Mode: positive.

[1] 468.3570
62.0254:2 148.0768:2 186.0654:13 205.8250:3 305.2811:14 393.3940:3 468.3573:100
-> Not annotated. RT 8.8 min.

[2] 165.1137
66.0342:6[C4H4N+ loss of C4H9N3] 83.0606:41[C4H7N2+ loss of C4H6N2] 107.0604:75[C6H7N2+ loss of C2H6N2] 115.9641:21 116.9719:5 124.0870:58[C6H10N3+ loss of C2H3N] 125.0822:8[C5H9N4+ loss of C3H4] 133.9748:5 142.9670:30 148.0870:100[C8H10N3+ loss of NH3] 165.1137:80[C8H13N4+ precursor]
-> Ion formula C8H13N4+; adduct and structure open. RT 11.8 min.

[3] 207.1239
58.0656:8[C3H8N+] 83.0606:27[C4H7N2+] 84.0446:6[C4H6NO+] 107.0606:7[C6H7N2+] 115.9642:11 124.0871:34[C6H10N3+ loss of C4H5NO] 125.0712:7[C6H9N2O+ loss of C4H6N2] 133.9750:6 148.0870:50[C8H10N3+ loss of C2H5NO] 149.0602:6 165.1136:100[C8H13N4+ loss of C2H2O] 166.0976:41[C8H12N3O+ loss of C2H3N] 190.0978:11[C10H12N3O+ loss of NH3] 207.1245:52[C10H15N4O+ precursor]
-> Ion formula C10H15N4O+; adduct and structure open. RT 11.8 min.

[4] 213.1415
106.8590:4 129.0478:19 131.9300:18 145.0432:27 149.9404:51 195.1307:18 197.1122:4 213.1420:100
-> Not annotated. RT 8.7 min.

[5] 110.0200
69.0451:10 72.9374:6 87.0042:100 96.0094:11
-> Unassigned. RT 9.2 min.

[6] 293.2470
56.9690:5 65.9993:5 67.0546:51[C5H7+] 81.0700:100[C6H9+] 95.0855:86[C7H11+] 107.0855:7[C8H11+] 109.1012:65[C8H13+] 123.1167:39[C9H15+] 137.1320:11[C10H17+] 272.0131:7 293.2469:35[C19H33O2+ precursor]
-> Ion formula C19H33O2+; adduct and structure open. Class: Fatty Acyls. RT 8.5 min.

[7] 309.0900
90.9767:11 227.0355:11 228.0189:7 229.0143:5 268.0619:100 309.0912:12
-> Unknown. RT 11.8 min.

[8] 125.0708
57.9353:2 69.0451:3[C3H5N2+ loss of C3H4O] 74.9379:2 83.0606:22[C4H7N2+ loss of C2H2O] 84.0446:37[C4H6NO+ loss of C2H3N] 84.0557:15 97.0762:2[C5H9N2+ loss of CO] 107.0604:9[C6H7N2+ loss of H2O] 115.9641:3 116.9720:9 125.0711:100[C6H9N2O+ precursor]
-> Ion formula C6H9N2O+; adduct and structure open. RT 11.8 min.

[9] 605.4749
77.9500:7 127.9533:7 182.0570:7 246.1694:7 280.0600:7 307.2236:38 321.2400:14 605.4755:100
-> Unassigned. RT 8.9 min.

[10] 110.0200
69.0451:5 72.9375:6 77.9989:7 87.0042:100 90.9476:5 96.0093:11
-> Unassigned. RT 8.6 min.

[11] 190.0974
57.0018:3 62.9494:2 75.0613:3 107.0603:16[C6H7N2+ loss of C4H5NO] 108.0450:3[C6H6NO+ loss of C4H6N2] 108.0557:4[C5H6N3+ loss of C5H6O] 122.8732:3 125.0711:3[C6H9N2O+ loss of C4H3N] 148.0871:22[C8H10N3+ loss of C2H2O] 149.0712:4[C8H9N2O+ loss of C2H3N] 149.0827:13[C9H11NO+•] 172.0871:15[C10H10N3+ loss of H2O] 190.0964:100[C10H12N3O+ precursor]
-> C10H12N3O+; most likely C10H11N3O as [M+H]+. No structure assigned. RT 11.8 min.
Structure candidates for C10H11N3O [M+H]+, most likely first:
Cc1cc(C)n2c(=O)cc(C)nc2n1 (in silico) (10%)
none of these (90%)

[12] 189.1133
66.0343:3[C4H4N+] 107.0605:33[C6H7N2+ loss of C4H6N2] 148.0870:45[C8H10N3+ loss of C2H3N] 149.0712:2 172.0870:9[C10H10N3+ loss of NH3] 173.0828:2[C9H9N4+ loss of CH4] 189.1138:100[C10H13N4+ precursor]
-> Ion formula C10H13N4+; adduct and structure open. RT 11.8 min.

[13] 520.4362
57.0703:24[C4H9+] 149.0597:18[C9H9O2+] 177.0545:100[C10H9O3+] 195.0647:5[C10H11O4+] 233.1176:7[C14H17O3+] 304.2649:5
-> C32H58NO4+; most likely C32H54O4 as [M+NH4]+. No structure assigned. RT 10.1 min.

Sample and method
Organism: Mus musculus
MS platform: Q Exactive
Sample metadata: setting: normal light:dark cycle; latitude and longitude as deposited: 40.10 N, 107.25 W; method: C18 reverse phase, positive mode, Q Exactive; time: day -1; material: feces; social defeat: SD; strain: C57BL/6N; treatment: vehicle (borate-buffered saline)
Title: ONR Primary - Stool
Accession: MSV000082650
